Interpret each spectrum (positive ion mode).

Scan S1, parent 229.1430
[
(71.050 : 12) [C4H7O+ (C8H14O3 lost)]
(93.070 : 11) [C7H9+ (C5H12O4 lost)]
(95.049 : 97) [C6H7O+ (C6H14O3 lost)]
(95.086 : 8) [C7H11+ (C5H10O4 lost)]
(99.044 : 100) [C5H7O2+ (C7H14O2 lost)]
(107.086 : 7) [C8H11+ (C4H10O4 lost)]
(109.065 : 29) [C7H9O+ (C5H12O3 lost)]
(111.044 : 6) [C6H7O2+ (C6H14O2 lost)]
(123.081 : 8)
(133.101 : 11) [C10H13+ (C2H8O4 lost)]
(135.081 : 37) [C9H11O+ (C3H10O3 lost)]
(147.081 : 7) [C10H11O+ (C2H10O3 lost)]
(151.112 : 15) [C10H15O+ (C2H6O3 lost)]
(153.091 : 36) [C9H13O2+ (C3H8O2 lost)]
(165.092 : 7) [C10H13O2+ (C2H8O2 lost)]
(169.123 : 27) [C10H17O2+ (C2H4O2 lost)]
(175.112 : 9) [C12H15O+ (3 H2O lost)]
(181.050 : 9)
(193.086 : 7)
(193.122 : 12) [C12H17O2+ (2 H2O lost)]
(211.097 : 8)
(211.133 : 7) [C12H19O3+ (H2O lost)]
]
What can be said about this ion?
C12H21O4+; most likely C12H20O4 as [M+H]+. No structure assigned. tR 1.8 min.

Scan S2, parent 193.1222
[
(59.050 : 76) [C3H7O+ (C9H10O lost)]
(91.054 : 8) [C7H7+ (C5H10O2 lost)]
(93.070 : 19) [C7H9+ (C5H8O2 lost)]
(95.049 : 7) [C6H7O+ (C6H10O lost)]
(105.070 : 18) [C8H9+ (C4H8O2 lost)]
(107.086 : 11) [C8H11+ (C4H6O2 lost)]
(109.065 : 6) [C7H9O+ (C5H8O lost)]
(119.086 : 7) [C9H11+ (C3H6O2 lost)]
(123.080 : 8)
(133.065 : 16) [C9H9O+ (C3H8O lost)]
(133.101 : 35) [C10H13+ (C2H4O2 lost)]
(135.045 : 7) [C8H7O2+ (C4H10 lost)]
(135.081 : 100) [C9H11O+ (C3H6O lost)]
(137.024 : 8)
(147.081 : 11) [C10H11O+ (C2H6O lost)]
(151.076 : 5) [C9H11O2+ (C3H6 lost)]
(151.112 : 7) [C10H15O+ (C2H2O lost)]
(161.060 : 11)
(165.055 : 9)
(175.112 : 10) [C12H15O+ (H2O lost)]
(179.034 : 13)
(193.122 : 16) [precursor]
]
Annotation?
The ion is C12H17O2+. tR 1.8 min.

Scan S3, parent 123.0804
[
(56.965 : 30)
(67.055 : 6) [C5H7+ (C3H4O lost)]
(70.013 : 14)
(79.018 : 100) [C5H3O+ (C3H8 lost)]
(79.054 : 4) [C6H7+ (C2H4O lost)]
(81.070 : 6) [C6H9+ (C2H2O lost)]
(88.023 : 55)
(93.070 : 2)
(95.049 : 25) [C6H7O+ (C2H4 lost)]
(95.086 : 11) [C7H11+ (CO lost)]
(97.029 : 2)
(105.070 : 2)
(123.080 : 15)
]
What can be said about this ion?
C8H11O+; most likely C8H10O as [M+H]+. No structure assigned. tR 1.8 min.

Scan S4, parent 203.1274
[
(55.018 : 5) [C3H3O+ (C7H16O3 lost)]
(55.055 : 33) [C4H7+ (C6H12O4 lost)]
(57.034 : 16) [C3H5O+ (C7H14O3 lost)]
(67.055 : 10) [C5H7+ (C5H12O4 lost)]
(69.070 : 21) [C5H9+ (C5H10O4 lost)]
(81.070 : 9) [C6H9+ (C4H10O4 lost)]
(83.086 : 100) [C6H11+ (C4H8O4 lost)]
(91.054 : 4)
(93.070 : 23) [C7H9+ (C3H10O4 lost)]
(95.086 : 6) [C7H11+ (C3H8O4 lost)]
(97.065 : 4)
(107.086 : 7) [C8H11+ (C2H8O4 lost)]
(111.081 : 32) [C7H11O+ (C3H8O3 lost)]
(123.081 : 27)
(129.091 : 10) [C7H13O2+ (C3H6O2 lost)]
(141.091 : 8) [C8H13O2+ (C2H6O2 lost)]
(151.076 : 22) [C9H11O2+ (CH8O2 lost)]
(153.091 : 6) [C9H13O2+ (CH6O2 lost)]
(169.086 : 17) [C9H13O3+ (CH6O lost)]
(183.078 : 6)
(187.097 : 23) [C9H15O4+ (CH4 lost)]
(203.128 : 46) [precursor]
]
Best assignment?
The ion is C10H19O4+. tR 1.8 min.

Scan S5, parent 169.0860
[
(65.039 : 5) [C5H5+ (C4H8O3 lost)]
(67.055 : 5) [C5H7+ (C4H6O3 lost)]
(79.055 : 13) [C6H7+ (C3H6O3 lost)]
(81.070 : 15) [C6H9+ (C3H4O3 lost)]
(95.049 : 3) [C6H7O+ (C3H6O2 lost)]
(95.086 : 57) [C7H11+ (C2H2O3 lost)]
(97.065 : 6) [C6H9O+ (C3H4O2 lost)]
(99.044 : 10) [C5H7O2+ (C4H6O lost)]
(105.070 : 13) [C8H9+ (CH2O2 + H2O lost)]
(109.029 : 12) [C6H5O2+ (C3H8O lost)]
(109.065 : 9) [C7H9O+ (C2H4O2 lost)]
(111.044 : 24) [C6H7O2+ (C3H6O lost)]
(123.081 : 100)
(124.084 : 3)
(125.060 : 18) [C7H9O2+ (C2H4O lost)]
(126.031 : 8)
(133.065 : 4) [C9H9O+ (2 H2O lost)]
(141.055 : 41)
(141.091 : 17) [C8H13O2+ (CO lost)]
(151.039 : 4)
(151.076 : 22) [C9H11O2+ (H2O lost)]
(169.086 : 17) [precursor]
]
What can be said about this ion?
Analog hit: Terrein | CCCC1CC(=O)C(=O)C1=O | [M+H]+ | delta +14.0157 | +CH2. Likely C9H12O3, observed as [M+H]+. The scaffold is a hypothesis. Co-elutes with S4, which gives this ion as a fragment: possibly formed in the source. tR 1.8 min.

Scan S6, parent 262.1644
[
(57.034 : 12) [C3H5O+]
(81.070 : 55) [C6H9+ (C6H15NO5 lost)]
(95.049 : 18) [C6H7O+ (C6H17NO4 lost)]
(95.086 : 16) [C7H11+ (C5H13NO5 lost)]
(99.044 : 17) [C5H7O2+ (C7H17NO3 lost)]
(101.060 : 23) [C5H9O2+ (C7H15NO3 lost)]
(117.055 : 22) [C5H9O3+ (C7H15NO2 lost)]
(123.081 : 39)
(129.055 : 14) [C6H9O3+ (C6H15NO2 lost)]
(139.076 : 12) [C8H11O2+ (C4H13NO3 lost)]
(149.096 : 17) [C10H13O+ (C2H11NO4 lost)]
(151.076 : 21) [C9H11O2+ (C3H13NO3 lost)]
(163.112 : 22) [C11H15O+ (CH9NO4 lost)]
(167.107 : 57) [C10H15O2+ (C2H9NO3 lost)]
(179.107 : 31) [C11H15O2+ (CH9NO3 lost)]
(181.122 : 12) [C11H17O2+ (CH7NO3 lost)]
(191.107 : 34) [C12H15O2+ (H9NO3 lost)]
(197.117 : 45) [C11H17O3+ (CH7NO2 lost)]
(209.117 : 100) [C12H17O3+ (2 H2O + NH3 lost)]
(227.094 : 13)
(227.128 : 49) [C12H19O4+ (H2O + NH3 lost)]
(245.139 : 69) [C12H21O5+ (NH3 lost)]
]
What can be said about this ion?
C12H24NO5+; most likely C12H20O5 as [M+NH4]+. No structure assigned. tR 1.8 min.

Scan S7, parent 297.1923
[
(59.050 : 13) [C3H7O+]
(87.044 : 6) [C4H7O2+]
(89.060 : 100) [C4H9O2+]
(103.076 : 5) [C5H11O2+ (C8H18O5 lost)]
(107.071 : 3) [C4H11O3+ (C9H18O4 lost)]
(109.065 : 2)
(117.054 : 3)
(123.081 : 3)
(131.071 : 2)
(133.086 : 43) [C6H13O3+ (C7H16O4 lost)]
(147.102 : 3) [C7H15O3+ (C6H14O4 lost)]
(151.076 : 3)
(151.097 : 4) [C6H15O4+ (C7H14O3 lost)]
(155.032 : 3)
(177.112 : 5) [C8H17O4+ (C5H12O3 lost)]
(195.123 : 6) [C8H19O5+ (C5H10O2 lost)]
(232.929 : 4)
(239.125 : 2)
(239.149 : 12)
(250.939 : 3)
(261.131 : 3)
(279.120 : 3)
]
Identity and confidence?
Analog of Tetraethyleneglycol monobutyl ether (CCCCOCCOCCOCCOCCO); mass difference +46.0055, +CH2O2. Likely C13H28O7, observed as [M+H]+. The link is tentative. tR 1.8 min.

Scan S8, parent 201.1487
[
(67.055 : 11) [C5H7+ (C6H14O3 lost)]
(71.050 : 65) [C4H7O+ (C7H14O2 lost)]
(73.065 : 44) [C4H9O+ (C7H12O2 lost)]
(81.070 : 25) [C6H9+ (C5H12O3 lost)]
(85.065 : 14) [C5H9O+ (C6H12O2 lost)]
(93.070 : 34) [C7H9+ (C4H12O3 lost)]
(95.086 : 61) [C7H11+ (C4H10O3 lost)]
(97.065 : 100) [C6H9O+ (C5H12O2 lost)]
(99.044 : 28) [C5H7O2+ (C6H14O lost)]
(99.081 : 84) [C6H11O+ (C5H10O2 lost)]
(105.070 : 11) [C8H9+ (C3H12O3 lost)]
(123.080 : 10)
(137.096 : 9) [C9H13O+ (C2H8O2 lost)]
(137.133 : 18) [C10H17+ (CH2O2 + H2O lost)]
(145.034 : 13)
(147.117 : 11) [C11H15+ (3 H2O lost)]
(153.128 : 13) [C10H17O+ (CH4O2 lost)]
(155.107 : 10) [C9H15O2+ (C2H6O lost)]
(165.091 : 11)
(165.128 : 15) [C11H17O+ (2 H2O lost)]
(183.103 : 17)
(183.138 : 52) [C11H19O2+ (H2O lost)]
]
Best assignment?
C11H21O3+; most likely C11H20O3 as [M+H]+. No structure assigned. tR 1.8 min.

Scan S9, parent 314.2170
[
(59.050 : 11) [C3H7O+]
(87.044 : 3)
(89.060 : 100) [C4H9O2+]
(90.063 : 2)
(103.075 : 8) [C5H11O2+]
(107.070 : 4)
(133.086 : 60) [C6H13O3+ (C7H19NO4 lost)]
(134.089 : 1)
(147.102 : 6) [C7H15O3+ (C6H17NO4 lost)]
(151.097 : 5) [C6H15O4+ (C7H17NO3 lost)]
(177.112 : 9)
(191.128 : 3)
(195.123 : 12) [C8H19O5+ (C5H13NO2 lost)]
(201.043 : 1)
(239.149 : 24) [C10H23O6+ (C3H9NO lost)]
(240.152 : 1)
(297.190 : 25) [C13H29O7+ (NH3 lost)]
]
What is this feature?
C13H32NO7+; most likely C13H28O7 as [M+NH4]+. No structure assigned. Class: Organooxygen compounds. tR 1.8 min.
Candidates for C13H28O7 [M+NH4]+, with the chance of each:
hexaethylene glycol monomethyl ether, COCCOCCOCCOCCOCCOCCO (0.30)
OCCCOCCOCCOCCOCCOCCO (0.25)
CC(O)COCCOCCOCCOCCOCCO (0.07)
something else (0.38)

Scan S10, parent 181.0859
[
(56.965 : 9)
(71.049 : 6) [C4H7O+ (C6H6O2 lost)]
(79.055 : 7) [C6H7+ (C4H6O3 lost)]
(83.049 : 6) [C5H7O+ (C5H6O2 lost)]
(93.070 : 18) [C7H9+ (C3H4O3 lost)]
(95.049 : 28) [C6H7O+ (C4H6O2 lost)]
(99.044 : 27) [C5H7O2+ (C5H6O lost)]
(107.086 : 14) [C8H11+ (C2H2O3 lost)]
(111.081 : 10) [C7H11O+ (C3H2O2 lost)]
(117.070 : 8) [C9H9+ (CH2O2 + H2O lost)]
(121.029 : 18) [C7H5O2+ (C3H8O lost)]
(121.065 : 17) [C8H9O+ (C2H4O2 lost)]
(121.101 : 9)
(123.081 : 12)
(135.081 : 47) [C9H11O+ (CH2O2 lost)]
(136.075 : 7)
(137.036 : 7)
(139.075 : 8) [C8H11O2+ (C2H2O lost)]
(153.091 : 12) [C9H13O2+ (CO lost)]
(163.076 : 100) [C10H11O2+ (H2O lost)]
(164.107 : 18)
(181.086 : 52) [precursor]
]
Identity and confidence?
The ion is C10H13O3+. tR 1.9 min.

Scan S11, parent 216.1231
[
(71.050 : 2)
(81.070 : 2)
(86.060 : 3)
(87.044 : 2)
(93.070 : 4) [C7H9+ (C3H9NO4 lost)]
(95.049 : 14) [C6H7O+ (C4H11NO3 lost)]
(95.086 : 2)
(97.065 : 5) [C6H9O+ (C4H9NO3 lost)]
(99.044 : 10) [C5H7O2+ (C5H11NO2 lost)]
(107.086 : 2)
(109.065 : 2)
(109.101 : 2)
(111.081 : 15) [C7H11O+ (C3H7NO3 lost)]
(121.065 : 3)
(135.081 : 9) [C9H11O+ (CH7NO3 lost)]
(139.075 : 16) [C8H11O2+ (C2H7NO2 lost)]
(153.091 : 7) [C9H13O2+ (CH5NO2 lost)]
(163.076 : 15) [C10H11O2+ (2 H2O + NH3 lost)]
(181.086 : 100) [C10H13O3+ (H2O + NH3 lost)]
(182.089 : 5)
(198.149 : 7)
(199.097 : 23) [C10H15O4+ (NH3 lost)]
]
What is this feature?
C10H18NO4+; most likely C10H14O4 as [M+NH4]+. No structure assigned. tR 1.9 min.
Candidates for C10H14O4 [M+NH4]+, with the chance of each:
1-(2-methyl-5-oxooxolan-2-yl)pentane-1,4-dione, CC(=O)CCC(=O)C1(C)CCC(=O)O1 (0.15)
5-methyl-5-[(5-oxooxolan-2-yl)methyl]oxolan-2-one, CC1(CC2CCC(=O)O2)CCC(=O)O1 (0.03)
something else (0.82)

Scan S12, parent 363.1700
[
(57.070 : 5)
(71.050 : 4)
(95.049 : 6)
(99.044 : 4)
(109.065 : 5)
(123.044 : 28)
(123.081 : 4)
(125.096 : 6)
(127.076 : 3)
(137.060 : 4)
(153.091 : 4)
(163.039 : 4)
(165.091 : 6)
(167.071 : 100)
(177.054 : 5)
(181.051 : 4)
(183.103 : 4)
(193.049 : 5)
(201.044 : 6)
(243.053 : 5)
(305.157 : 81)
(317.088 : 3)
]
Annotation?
Not annotated. tR 1.9 min.

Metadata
Source: Homo sapiens
Acquired on: Q Exactive
This injection: material: arm skin; clinical group: healthy; extract: ethanol-water (9:1); method: C18 positive ESI, Q Exactive
Project: Amerindians UrbanizationGradient
